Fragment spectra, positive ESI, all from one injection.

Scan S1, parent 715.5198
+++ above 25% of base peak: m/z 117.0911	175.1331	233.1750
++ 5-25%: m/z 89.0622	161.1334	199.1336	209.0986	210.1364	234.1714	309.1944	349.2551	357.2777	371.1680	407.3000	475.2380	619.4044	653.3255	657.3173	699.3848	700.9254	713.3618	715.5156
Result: Composition C36H75O13+; not identified further. Observed at 338 s.
Assigned peaks: 117.0911 C6H13O2+; 161.1334 C12H17+; 175.1331 C9H19O3+; 199.1336 C11H19O3+; 233.1750 C12H25O4+; 349.2551 C25H33O+; 407.3000 C21H43O7+; 475.2380 C19H39O13+; 715.5156 C36H75O13+ precursor
Ranked candidates for C36H74O13 [M+H]+: PPG (12), CC(O)COC(C)COC(C)COC(C)COC(C)COC(C)COC(C)COC(C)COC(C)COC(C)COC(C)COC(C)CO: 0.15; OCCCOCCCOCCCOCCCOCCCOCCCOCCCOCCCOCCCOCCCOCCCOCCCO: 0.14; COCCOCCCOCCCOCCCOCCCOCCCOCCCOCCCOCCCOCCCOCCCOCCCO: 0.08; CCCCCCCCCCCCOCCOCCOCCOCCOCCOCCOCCOCCOCCOCCOCCOCCO: 0.03; something else: 0.60

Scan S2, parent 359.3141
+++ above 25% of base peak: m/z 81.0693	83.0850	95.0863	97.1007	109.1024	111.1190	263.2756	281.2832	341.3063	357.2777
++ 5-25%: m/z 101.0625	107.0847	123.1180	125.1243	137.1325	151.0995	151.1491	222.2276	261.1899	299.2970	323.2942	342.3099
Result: C21H43O4+; most likely C21H42O4 as [M+H]+. No structure assigned. Observed at 455 s.
Assigned peaks: 81.0693 C6H9+; 83.0850 C6H11+; 95.0863 C7H11+; 97.1007 C7H13+; 109.1024 C8H13+; 123.1180 C9H15+; 137.1325 C10H17+; 151.1491 C11H19+; 263.2756 C19H35+ (loss of C2H8O4); 281.2832 C19H37O+ (loss of C2H6O3); 299.2970 C19H39O2+ (loss of C2H4O2); 323.2942 C21H39O2+ (loss of 2 H2O); 341.3063 C21H41O3+ (loss of H2O)
Ranked candidates for C21H42O4 [M+H]+: CCCCCCCCCCCCCCCC(O)CC(O)COC(C)=O (in silico): 0.15; something else: 0.85

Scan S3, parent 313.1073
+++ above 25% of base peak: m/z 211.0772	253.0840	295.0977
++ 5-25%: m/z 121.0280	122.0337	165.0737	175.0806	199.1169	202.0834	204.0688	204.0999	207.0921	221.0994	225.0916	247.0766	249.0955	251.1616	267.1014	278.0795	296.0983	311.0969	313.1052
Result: Composition C18H17O5+; not identified further. Observed at 196 s.
Assigned peaks: 121.0280 C7H5O2+; 211.0772 C14H11O2+; 225.0916 C15H13O2+ (loss of C3H4O3); 247.0766 C17H11O2+ (loss of CH6O3); 267.1014 C17H15O3+ (loss of CH2O2); 295.0977 C18H15O4+ (loss of H2O); 313.1052 C18H17O5+ precursor

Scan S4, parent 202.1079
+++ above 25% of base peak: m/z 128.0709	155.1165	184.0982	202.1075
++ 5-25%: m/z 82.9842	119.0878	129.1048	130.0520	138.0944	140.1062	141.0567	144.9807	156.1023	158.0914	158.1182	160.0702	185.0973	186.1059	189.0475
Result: Composition C9H16NO4+; not identified further. Observed at 43 s.
Assigned peaks: 128.0709 C6H10NO2+ (loss of C3H6O2); 156.1023 C8H14NO2+ (loss of CH2O2); 158.1182 C8H16NO2+ (loss of CO2); 184.0982 C9H14NO3+ (loss of H2O); 202.1075 C9H16NO4+ precursor

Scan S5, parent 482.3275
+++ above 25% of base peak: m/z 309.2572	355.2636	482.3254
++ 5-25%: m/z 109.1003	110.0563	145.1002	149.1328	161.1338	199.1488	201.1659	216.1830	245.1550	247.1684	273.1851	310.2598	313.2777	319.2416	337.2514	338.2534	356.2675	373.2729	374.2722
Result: Composition C30H44NO4+; not identified further. Observed at 349 s.
Assigned peaks: 149.1328 C11H17+; 161.1338 C12H17+; 199.1488 C15H19+; 245.1550 C16H21O2+; 273.1851 C18H25O2+; 309.2572 C23H33+; 319.2416 C24H31+; 355.2636 C24H35O2+; 373.2729 C24H37O3+; 374.2722 C23H36NO3+; 482.3254 C30H44NO4+ precursor

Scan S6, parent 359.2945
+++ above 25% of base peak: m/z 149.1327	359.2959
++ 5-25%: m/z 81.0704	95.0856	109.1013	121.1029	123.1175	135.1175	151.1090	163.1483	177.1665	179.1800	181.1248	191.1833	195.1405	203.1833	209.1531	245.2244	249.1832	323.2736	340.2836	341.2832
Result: Composition C24H39O2+; not identified further. Observed at 374 s.
Assigned peaks: 81.0704 C6H9+; 95.0856 C7H11+; 109.1013 C8H13+; 123.1175 C9H15+; 135.1175 C10H15+; 149.1327 C11H17+; 163.1483 C12H19+; 179.1800 C13H23+; 209.1531 C13H21O2+; 323.2736 C24H35+ (loss of 2 H2O); 341.2832 C24H37O+ (loss of H2O); 359.2959 C24H39O2+ precursor

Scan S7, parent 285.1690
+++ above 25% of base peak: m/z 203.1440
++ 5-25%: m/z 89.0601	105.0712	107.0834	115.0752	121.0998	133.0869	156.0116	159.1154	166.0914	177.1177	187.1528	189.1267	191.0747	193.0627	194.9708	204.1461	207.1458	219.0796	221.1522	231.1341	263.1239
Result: Composition C15H25O5+; not identified further. Observed at 186 s.
Assigned peaks: 89.0601 C4H9O2+; 105.0712 C8H9+; 115.0752 C6H11O2+; 133.0869 C6H13O3+; 203.1440 C14H19O+ (loss of CH6O4)

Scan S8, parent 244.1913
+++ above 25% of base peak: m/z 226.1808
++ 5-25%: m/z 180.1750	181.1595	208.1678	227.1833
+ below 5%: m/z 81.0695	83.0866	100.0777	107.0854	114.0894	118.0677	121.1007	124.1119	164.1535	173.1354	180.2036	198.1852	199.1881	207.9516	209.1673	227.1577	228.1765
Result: C13H26NO3+; most likely C13H25NO3 as [M+H]+. No structure assigned. Observed at 255 s.
Assigned peaks: 180.1750 C12H22N+ (loss of CH2O2 + H2O); 181.1595 C12H21O+ (loss of CH5NO2); 198.1852 C12H24NO+ (loss of CH2O2); 226.1808 C13H24NO2+ (loss of H2O)
Ranked candidates for C13H25NO3 [M+H]+: 13-amino-13-oxotridecanoic acid, NC(=O)CCCCCCCCCCCC(=O)O (in silico): 0.21; something else: 0.79

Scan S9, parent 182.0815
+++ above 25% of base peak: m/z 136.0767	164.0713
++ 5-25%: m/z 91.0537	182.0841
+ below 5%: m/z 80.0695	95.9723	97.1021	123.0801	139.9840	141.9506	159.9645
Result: Composition C9H12NO3+; not identified further. Observed at 193 s.
Assigned peaks: 91.0537 C7H7+ (loss of C2H5NO3); 136.0767 C8H10NO+ (loss of CH2O2); 164.0713 C9H10NO2+ (loss of H2O)

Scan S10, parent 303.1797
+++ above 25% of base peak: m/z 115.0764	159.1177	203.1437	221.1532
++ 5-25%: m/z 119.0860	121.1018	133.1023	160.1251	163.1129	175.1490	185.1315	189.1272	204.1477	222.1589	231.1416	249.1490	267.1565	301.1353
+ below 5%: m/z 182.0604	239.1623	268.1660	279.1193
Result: C15H27O6+; most likely C15H26O6 as [M+H]+. No structure assigned. Observed at 187 s.
Assigned peaks: 115.0764 C6H11O2+; 119.0860 C9H11+; 121.1018 C9H13+; 133.1023 C10H13+; 159.1177 C12H15+; 163.1129 C11H15O+; 175.1490 C13H19+; 189.1272 C13H17O+; 203.1437 C14H19O+; 221.1532 C14H21O2+ (loss of CH6O4); 249.1490 C15H21O3+ (loss of 3 H2O)

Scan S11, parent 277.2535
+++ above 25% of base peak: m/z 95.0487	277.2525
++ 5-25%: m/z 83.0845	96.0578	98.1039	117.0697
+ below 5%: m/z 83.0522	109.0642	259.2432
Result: Composition C19H33O+; not identified further. Observed at 444 s.
Assigned peaks: 95.0487 C6H7O+; 117.0697 C9H9+; 259.2432 C19H31+ (loss of H2O); 277.2525 C19H33O+ precursor

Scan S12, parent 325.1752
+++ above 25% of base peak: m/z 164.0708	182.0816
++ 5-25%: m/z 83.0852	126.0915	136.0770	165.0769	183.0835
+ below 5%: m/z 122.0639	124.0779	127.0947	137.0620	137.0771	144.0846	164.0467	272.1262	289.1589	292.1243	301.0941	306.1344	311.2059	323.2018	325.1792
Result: Ion formula probably C16H25N2O5+. Another ion of the same compound would help confirm this. Observed at 179 s.
Assigned peaks: 83.0852 C6H11+; 126.0915 C7H12NO+; 136.0770 C8H10NO+; 164.0708 C9H10NO2+; 182.0816 C9H12NO3+; 325.1792 C16H25N2O5+ precursor

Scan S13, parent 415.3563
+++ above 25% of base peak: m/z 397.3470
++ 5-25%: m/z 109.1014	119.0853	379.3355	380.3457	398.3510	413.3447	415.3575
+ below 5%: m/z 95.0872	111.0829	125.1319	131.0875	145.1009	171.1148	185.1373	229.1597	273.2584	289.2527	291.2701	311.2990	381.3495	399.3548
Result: C28H47O2+; most likely C28H46O2 as [M+H]+. No structure assigned. Observed at 488 s.
Assigned peaks: 109.1014 C8H13+; 119.0853 C9H11+; 289.2527 C20H33O+; 291.2701 C20H35O+; 379.3355 C28H43+ (loss of 2 H2O); 397.3470 C28H45O+ (loss of H2O); 415.3575 C28H47O2+ precursor
Ranked candidates for C28H46O2 [M+H]+: C=C1C(=C(C)C=C2CCCC3(C)C2CCC3C(C)CCCC(C)C)CC(O)CC1O: 0.24; C=C1C(=CC=C2CCCC3(C)C2CCC3C(C)CCCC(C)C)CC(O)C(C)C1O: 0.08; CC(C)CCCC(C)C1CC(=O)C2(C)C3=CCC4CC(O)CCC4(C)C3CCC12C: 0.06; C=C1C(=CC=C2CCCC3(C)C2CCC3C(C)CCCC(C)(C)O)CC(O)CC1C: 0.05; C=C1CC(C)C(O)(O)CC1=CC=C1CCCC2(C)C1CCC2C(C)CCCC(C)C: 0.05; something else: 0.52

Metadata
Species: Homo sapiens
Mass spectrometer: maXis impact HD
Preparation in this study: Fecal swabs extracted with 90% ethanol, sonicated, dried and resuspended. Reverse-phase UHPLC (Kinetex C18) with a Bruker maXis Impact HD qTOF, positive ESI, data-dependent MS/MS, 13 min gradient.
Material: stool (fecal swab)
Extract: 90% ethanol-water
Method: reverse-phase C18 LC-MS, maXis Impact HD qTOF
Dataset: American Gut Phase 1 - Metabolomics
Tags: human, stool, fecal, metabolome
